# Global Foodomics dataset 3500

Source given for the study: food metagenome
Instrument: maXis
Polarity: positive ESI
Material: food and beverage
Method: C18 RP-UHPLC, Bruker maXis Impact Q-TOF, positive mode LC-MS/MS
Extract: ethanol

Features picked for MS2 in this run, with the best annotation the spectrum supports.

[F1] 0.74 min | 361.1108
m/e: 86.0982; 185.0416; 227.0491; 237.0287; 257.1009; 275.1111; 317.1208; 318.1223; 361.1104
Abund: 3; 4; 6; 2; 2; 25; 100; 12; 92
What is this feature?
Likely formula C13H22O10 ([M+Na]+, ion C13H22NaO10+). (p = 0.97)

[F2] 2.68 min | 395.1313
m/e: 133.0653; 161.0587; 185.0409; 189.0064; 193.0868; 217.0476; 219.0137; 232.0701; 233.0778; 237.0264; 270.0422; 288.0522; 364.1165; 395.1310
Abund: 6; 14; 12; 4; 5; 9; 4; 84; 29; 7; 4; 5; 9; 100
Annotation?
C17H24O9, [M+Na]+: Syringin or an isomer (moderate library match). COc1cc(C=CCO)cc(OC)c1OC1OC(CO)C(O)C(O)C1O. Belongs to Organic oxygen compounds > Organooxygen compounds.

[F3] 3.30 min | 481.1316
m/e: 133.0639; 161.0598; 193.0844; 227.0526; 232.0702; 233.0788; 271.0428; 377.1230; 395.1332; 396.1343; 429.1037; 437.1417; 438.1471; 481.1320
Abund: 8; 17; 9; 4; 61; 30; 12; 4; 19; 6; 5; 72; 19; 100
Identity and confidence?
Likely formula C20H26O12 ([M+Na]+, ion C20H26NaO12+). (p = 0.95).
Ranked candidates for C20H26O12 [M+Na]+: COc1cc(C=CCO)cc(OC)c1OC1OC(COC(=O)CC(=O)O)C(O)C(O)C1O (in silico): 0.20; none of these: 0.80

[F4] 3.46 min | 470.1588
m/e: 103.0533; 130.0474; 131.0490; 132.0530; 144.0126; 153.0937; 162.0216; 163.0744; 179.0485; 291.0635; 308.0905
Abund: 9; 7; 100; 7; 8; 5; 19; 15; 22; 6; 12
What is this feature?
Likely formula C20H27N3O8S ([M+H]+, ion C20H28N3O8S+). Class: Carboxylic acids and derivatives. (p = 0.99).
Ranked candidates for C20H27N3O8S [M+H]+: COc1cc(C=CCSCC(NC(=O)CCC(N)C(=O)O)C(=O)NCC(=O)O)ccc1O: 0.23; COc1cc(C=CCNC(CCC(=O)NC(CS)C(=O)NCC(=O)O)C(=O)O)ccc1O (in silico): 0.05; none of these: 0.72

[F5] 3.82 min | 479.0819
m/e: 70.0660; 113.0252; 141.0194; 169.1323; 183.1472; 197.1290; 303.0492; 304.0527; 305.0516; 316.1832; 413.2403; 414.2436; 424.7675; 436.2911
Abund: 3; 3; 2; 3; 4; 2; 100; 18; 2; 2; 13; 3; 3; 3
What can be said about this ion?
Likely formula C21H18O13 ([M+H]+, ion C21H19O13+). Class: Flavonoids. (p = 0.94).
Ranked candidates for C21H18O13 [M+H]+: Quercetin-3-O-glucuronide, O=C(O)C1OC(Oc2c(-c3ccc(O)c(O)c3)oc3cc(O)cc(O)c3c2=O)C(O)C(O)C1O: 0.26; Quercetin 7-glucuronide, O=C(O)C1OC(Oc2cc(O)c3c(=O)c(O)c(-c4ccc(O)c(O)c4)oc3c2)C(O)C(O)C1O: 0.03; none of these: 0.71

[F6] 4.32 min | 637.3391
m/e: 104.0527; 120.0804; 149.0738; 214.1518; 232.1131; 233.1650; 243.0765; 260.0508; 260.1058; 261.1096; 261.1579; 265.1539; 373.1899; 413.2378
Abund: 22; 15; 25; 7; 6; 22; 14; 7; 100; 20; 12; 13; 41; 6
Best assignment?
Likely formula C30H48N6O7S ([M+H]+, ion C30H49N6O7S+). Class: Carboxylic acids and derivatives. (p = 0.99).
Ranked candidates for C30H48N6O7S [M+H]+: CSCCC(N)C(=O)NC(CCC(N)=O)C(=O)NC(CC(C)C)C(=O)NC(Cc1ccccc1)C(=O)NC(C(=O)O)C(C)C (in silico): 0.09; CCC(C)C(NC(=O)C(CCC(N)=O)NC(=O)C(N)CCSC)C(=O)NC(Cc1ccccc1)C(=O)NC(C(=O)O)C(C)C (in silico): 0.08; none of these: 0.83

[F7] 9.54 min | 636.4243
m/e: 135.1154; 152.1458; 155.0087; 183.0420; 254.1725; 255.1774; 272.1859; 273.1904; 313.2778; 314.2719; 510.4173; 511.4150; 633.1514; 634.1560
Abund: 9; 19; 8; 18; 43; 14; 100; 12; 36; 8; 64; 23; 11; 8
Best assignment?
Likely formula C32H62NO9P ([M+H]+, ion C32H63NO9P+). Class: Glycerophospholipids. (p = 0.96)

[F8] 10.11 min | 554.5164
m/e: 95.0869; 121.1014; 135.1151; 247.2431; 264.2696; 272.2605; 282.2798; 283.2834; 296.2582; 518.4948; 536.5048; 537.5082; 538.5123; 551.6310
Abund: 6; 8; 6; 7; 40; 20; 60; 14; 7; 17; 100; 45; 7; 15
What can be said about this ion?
Ion formula C34H68NO4+; adduct and structure open. Class: Sphingolipids. (p = 1.00)

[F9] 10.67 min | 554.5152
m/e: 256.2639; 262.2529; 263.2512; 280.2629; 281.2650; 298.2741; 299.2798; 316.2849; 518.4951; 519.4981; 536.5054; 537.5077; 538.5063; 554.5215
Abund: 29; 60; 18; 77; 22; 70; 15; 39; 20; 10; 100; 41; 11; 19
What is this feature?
Ion formula C34H68NO4+; adduct and structure open. (p = 1.00)

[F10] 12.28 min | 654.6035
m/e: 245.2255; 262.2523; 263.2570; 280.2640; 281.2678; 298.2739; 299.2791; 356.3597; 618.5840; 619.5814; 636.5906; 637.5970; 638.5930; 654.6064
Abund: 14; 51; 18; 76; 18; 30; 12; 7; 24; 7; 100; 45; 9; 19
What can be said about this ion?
Likely formula C40H79NO5 ([M+H]+, ion C40H80NO5+). Class: Sphingolipids. (p = 0.98)
